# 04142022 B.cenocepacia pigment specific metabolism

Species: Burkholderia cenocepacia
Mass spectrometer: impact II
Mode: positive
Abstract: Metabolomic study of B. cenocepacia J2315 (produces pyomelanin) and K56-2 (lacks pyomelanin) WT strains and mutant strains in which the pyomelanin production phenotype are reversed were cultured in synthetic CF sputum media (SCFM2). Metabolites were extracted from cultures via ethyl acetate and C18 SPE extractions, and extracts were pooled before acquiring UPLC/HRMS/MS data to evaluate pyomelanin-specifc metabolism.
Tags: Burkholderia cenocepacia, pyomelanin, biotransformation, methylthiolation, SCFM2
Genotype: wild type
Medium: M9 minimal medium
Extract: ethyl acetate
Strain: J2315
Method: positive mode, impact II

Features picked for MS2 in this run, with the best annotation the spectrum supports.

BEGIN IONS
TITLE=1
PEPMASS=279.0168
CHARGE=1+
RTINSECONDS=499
279.0175 999 C10H15O3S3+ precursor
263.9940 718 C9H12O3S3+•
248.9704 469 C8H9O3S3+ (C2H6 lost)
233.9469 351
232.0215 523 C9H12O3S2+•
216.9981 400 C8H9O3S2+ (C2H6S lost)
214.9824 478 C8H7O3S2+ (C2H8S lost)
201.9742 479 C7H6O3S2+•
200.9668 611 C7H5O3S2+ (C3H10S lost)
186.9879 594 C7H7O2S2+ (C3H8OS lost)
END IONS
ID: Ion C10H15O3S3+, likely [M+H]+ of C10H14O3S3; structure open.

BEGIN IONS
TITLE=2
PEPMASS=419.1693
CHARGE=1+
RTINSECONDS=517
283.1172 179 C14H19O6+ (C8H8O2 lost)
265.1058 86 C14H17O5+ (C8H10O3 lost)
120.0523 106
119.0487 999 C8H7O+
91.0540 62 C7H7+
END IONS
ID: Ion C22H27O8+, likely [M+H]+ of C22H26O8; structure open.

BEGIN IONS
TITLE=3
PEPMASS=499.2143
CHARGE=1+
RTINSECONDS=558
499.2142 999 C22H36NaO11+ precursor
395.1665 59
385.1486 30 C18H25O9+ (C4H11NaO2 lost)
310.1339 28
309.1301 201 C14H22NaO6+ (C8H14O5 lost)
299.1093 124 C12H20NaO7+
281.0987 96 C12H18NaO6+
223.0934 184 C10H16NaO4+
213.0724 132 C8H14NaO5+
195.0619 146 C8H12NaO4+
END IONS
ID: Ion C22H36NaO11+, likely [M+Na]+ of C22H36O11; structure open.
Chance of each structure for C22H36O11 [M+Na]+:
CCOC(=O)CC(C)OC(=O)CC(C)OC(=O)CC(C)OC(=O)CC(C)OC(=O)CC(C)O (in silico): 20%
something else: 80%

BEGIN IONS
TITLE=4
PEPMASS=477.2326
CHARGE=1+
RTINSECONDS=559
305.1591 205 C14H25O7+ (C8H12O4 lost)
259.1172 290 C12H19O6+
241.1071 202 C12H17O5+
219.1227 156 C10H19O5+
173.0805 372 C8H13O4+
155.0697 999 C8H11O3+
133.0853 130 C6H13O3+
115.0748 247 C6H11O2+
87.0436 498 C4H7O2+
69.0330 859 C4H5O+
END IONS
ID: Ion C22H37O11+, likely [M+H]+ of C22H36O11; structure open.
Chance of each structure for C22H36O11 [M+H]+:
CCOC(=O)CC(C)OC(=O)CC(C)OC(=O)CC(C)OC(=O)CC(C)OC(=O)CC(C)O (in silico): 18%
something else: 82%

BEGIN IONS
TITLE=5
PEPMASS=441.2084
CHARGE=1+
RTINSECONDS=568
441.2093 999 C20H34NaO9+ precursor
355.1686 46
337.1624 39
251.1244 48 C12H20NaO4+ (C8H14O5 lost)
213.0726 127 C8H14NaO5+
END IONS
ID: Ion C20H34NaO9+, likely [M+Na]+ of C20H34O9; structure open.

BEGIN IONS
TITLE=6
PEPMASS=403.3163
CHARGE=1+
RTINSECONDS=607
403.3163 758 C21H43N2O5+ precursor
386.3065 63
385.3051 170 C21H41N2O4+ (H2O lost)
141.0655 63 C6H9N2O2+
128.0704 68 C6H10NO2+
116.0704 345 C5H10NO2+
115.0862 999 C5H11N2O+
113.0706 95 C5H9N2O+
97.0754 66 C5H9N2+
70.0645 631 C4H8N+
END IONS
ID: Ion C21H43N2O5+, likely [M+H]+ of C21H42N2O5; structure open.
Chance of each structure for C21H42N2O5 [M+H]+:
CCCCCCCCCCCCCC(O)C(O)C(=O)NC(CCCN)C(=O)O (in silico): 13%
NCCCC(NC(=O)CC(O)CCCCCCCCCCCCCO)C(=O)O (in silico): 7%
something else: 80%

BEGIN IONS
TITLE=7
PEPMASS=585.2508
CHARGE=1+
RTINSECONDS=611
585.2514 999 C26H42NaO13+ precursor
481.2063 59 C24H33O10+ (C2H9NaO3 lost)
395.1680 150
385.1468 108
309.1307 366
299.1095 233 C12H20NaO7+
281.0992 306
223.0935 214 C10H16NaO4+
213.0732 188 C8H14NaO5+
195.0623 301 C8H12NaO4+
END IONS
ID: Ion C26H42NaO13+, likely [M+Na]+ of C26H42O13; structure open. Likely class: Carboxylic acids and derivatives.
Chance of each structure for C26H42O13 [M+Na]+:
CCOC(=O)CC(C)OC(=O)CC(C)OC(=O)CC(C)OC(=O)CC(C)OC(=O)CC(C)OC(=O)CC(C)O (in silico): 15%
something else: 85%

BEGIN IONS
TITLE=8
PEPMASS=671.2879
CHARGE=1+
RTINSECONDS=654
671.2869 999 C30H48NaO15+ precursor
481.2047 105
395.1667 209
385.1467 157
367.1374 108 C18H23O8+
309.1303 246
299.1110 140 C14H19O7+
281.0996 325
223.0936 159 C10H16NaO4+
195.0619 183 C8H12NaO4+
END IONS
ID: Ion C30H48NaO15+, likely [M+Na]+ of C30H48O15; structure open.

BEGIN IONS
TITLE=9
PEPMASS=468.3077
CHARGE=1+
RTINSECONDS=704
468.3082 999 C22H47NO7P+ precursor
450.2975 170 C22H45NO6P+ (H2O lost)
314.2772 248
313.2735 990 C19H37O3+ (C3H10NO4P lost)
230.0777 43 C6H17NO6P+
109.0998 44 C8H13+
95.0852 67 C7H11+
85.1000 52 C6H13+
76.0751 126 C3H10NO+
71.0853 58 C5H11+
END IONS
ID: The ion is C22H47NO7P+. Likely class: Glycerophospholipids.

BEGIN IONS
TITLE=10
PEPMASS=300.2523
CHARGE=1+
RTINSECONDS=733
300.2522 276 C17H34NO3+ precursor
283.2460 80
282.2425 366 C17H32NO2+ (H2O lost)
211.2047 91 C14H27O+ (C3H7NO2 lost)
165.9777 66
95.0848 169 C7H11+
90.0544 999 C3H8NO2+
85.1008 62 C6H13+
72.0437 81 C3H6NO+
71.0853 62 C5H11+
END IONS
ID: Ion C17H34NO3+, likely [M+H]+ of C17H33NO3; structure open.
Chance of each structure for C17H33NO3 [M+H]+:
3-(tetradecanoylamino)propanoic acid, CCCCCCCCCCCCCC(=O)NCCC(=O)O: 38%
something else: 62%

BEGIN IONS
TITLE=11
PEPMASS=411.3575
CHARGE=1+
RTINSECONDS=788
411.3571 449 C24H47N2O3+ precursor
394.3509 260
393.3471 999 C24H45N2O2+ (H2O lost)
334.3118 61
147.1126 125 C6H15N2O2+
129.1021 249 C6H13N2O+
113.0791 51
112.0750 598 C6H10NO+
70.0648 709 C4H8N+
END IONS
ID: Ion C24H47N2O3+, likely [M+H]+ of C24H46N2O3; structure open.

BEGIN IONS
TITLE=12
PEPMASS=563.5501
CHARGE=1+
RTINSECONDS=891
283.2822 186
282.2788 999 C18H36NO+
265.2523 90 C18H33O+
247.2419 73 C18H31+
135.1164 77 C10H15+
114.0911 69 C6H12NO+
111.1163 71 C8H15+
97.1008 122 C7H13+
95.0853 77 C7H11+
83.0850 109 C6H11+
END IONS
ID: The ion is C36H71N2O2+.

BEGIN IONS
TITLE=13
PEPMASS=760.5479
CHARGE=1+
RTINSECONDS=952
760.5472 999 C41H79NO9P+ precursor
620.5324 244
619.5280 554 C39H71O5+ (C2H8NO4P lost)
589.5176 168 C38H69O4+ (C3H10NO5P lost)
353.3042 171 C22H41O3+
195.0024 209
109.1007 181 C8H13+
95.0853 184 C7H11+
86.0595 227 C4H8NO+
83.0855 184 C6H11+
END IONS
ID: Ion C41H79NO9P+, likely [M+H]+ of C41H78NO9P; structure open.

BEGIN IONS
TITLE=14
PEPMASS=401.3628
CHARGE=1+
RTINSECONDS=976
365.3402 61 C24H45O2+ (2 H2O lost)
239.2355 49 C16H31O+ (C8H18O3 lost)
127.1121 138 C8H15O+
110.1040 107
109.1010 999 C8H13+
81.0692 43 C6H9+
67.0548 34
END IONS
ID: Ion C24H49O4+, likely [M+H]+ of C24H48O4; structure open. Likely class: Fatty Acyls.

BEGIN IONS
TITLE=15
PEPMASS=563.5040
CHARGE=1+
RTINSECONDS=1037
563.5023 999 C36H67O4+ precursor
135.1163 59 C10H15+
109.1009 82 C8H13+
95.0856 188 C7H11+
93.0688 54 C7H9+
83.0852 89 C6H11+
81.0699 160 C6H9+
71.0850 55 C5H11+
END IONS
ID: The ion is C36H67O4+.

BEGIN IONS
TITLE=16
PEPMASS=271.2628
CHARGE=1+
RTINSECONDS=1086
271.2628 999 C17H35O2+ precursor
117.0917 40
103.0754 102 C5H11O2+ (C12H24 lost)
97.1015 19 C7H13+ (C10H22O2 lost)
95.0856 29 C7H11+ (C10H24O2 lost)
85.1016 23 C6H13+ (C11H22O2 lost)
83.0856 46 C6H11+ (C11H24O2 lost)
81.0697 26 C6H9+ (C11H26O2 lost)
71.0859 20 C5H11+
69.0699 17 C5H9+
END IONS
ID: Ion C17H35O2+, likely [M+H]+ of C17H34O2; structure open.
Chance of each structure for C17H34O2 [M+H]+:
Methyl hexadecanoate, CCCCCCCCCCCCCCCC(=O)OC: 30%
Ethyl pentadecanoate, CCCCCCCCCCCCCCC(=O)OCC: 4%
something else: 66%

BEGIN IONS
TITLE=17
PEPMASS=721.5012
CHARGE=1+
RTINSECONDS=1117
719.5386 130
564.5087 134
563.5003 124 C36H67O4+ (C2H7O6P lost)
550.4919 337
549.4867 999 C35H65O4+ (C3H9O6P lost)
135.1165 120 C10H15+
109.1009 200 C8H13+
95.0854 251 C7H11+
83.0856 122 C6H11+
81.0700 190 C6H9+
END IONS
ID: Ion C38H74O10P+, likely [M+H]+ of C38H73O10P; structure open. Likely class: Glycerophospholipids.

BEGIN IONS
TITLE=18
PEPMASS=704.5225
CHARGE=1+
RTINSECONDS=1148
704.5221 329 C38H75NO8P+ precursor
564.5070 398
563.5026 999 C36H67O4+ (C2H8NO4P lost)
366.3719 339 C24H48NO+
340.3569 537 C22H46NO+
135.1169 149 C10H15+
109.1008 153 C8H13+
95.0852 208 C7H11+
83.0851 188 C6H11+
81.0700 133 C6H9+
END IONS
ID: PE 33:1, C38H74NO8P, [M+H]+; phosphatidylethanolamine by its class-specific fragments.

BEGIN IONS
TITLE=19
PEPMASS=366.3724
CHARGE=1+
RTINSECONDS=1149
366.3725 999 C24H48NO+ precursor
349.3460 202 C24H45O+ (NH3 lost)
121.1006 79 C9H13+
100.0754 86 C5H10NO+
97.1010 155 C7H13+
97.0646 75 C6H9O+
95.0854 112 C7H11+
83.0851 181 C6H11+
81.0695 84 C6H9+
69.0697 82 C5H9+
END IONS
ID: The ion is C24H48NO+.

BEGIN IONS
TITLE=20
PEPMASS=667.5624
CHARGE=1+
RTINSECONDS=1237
667.5613 420 C39H75N2O6+ precursor
665.5829 530
411.3206 285 C23H43N2O4+
175.1073 545 C7H15N2O3+
129.1018 93 C6H13N2O+
116.0891 95
116.0697 172 C5H10NO2+
115.0861 999 C5H11N2O+
112.0751 901 C6H10NO+
70.0644 380 C4H8N+
END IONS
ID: Ion C39H75N2O6+, likely [M+H]+ of C39H74N2O6; structure open.
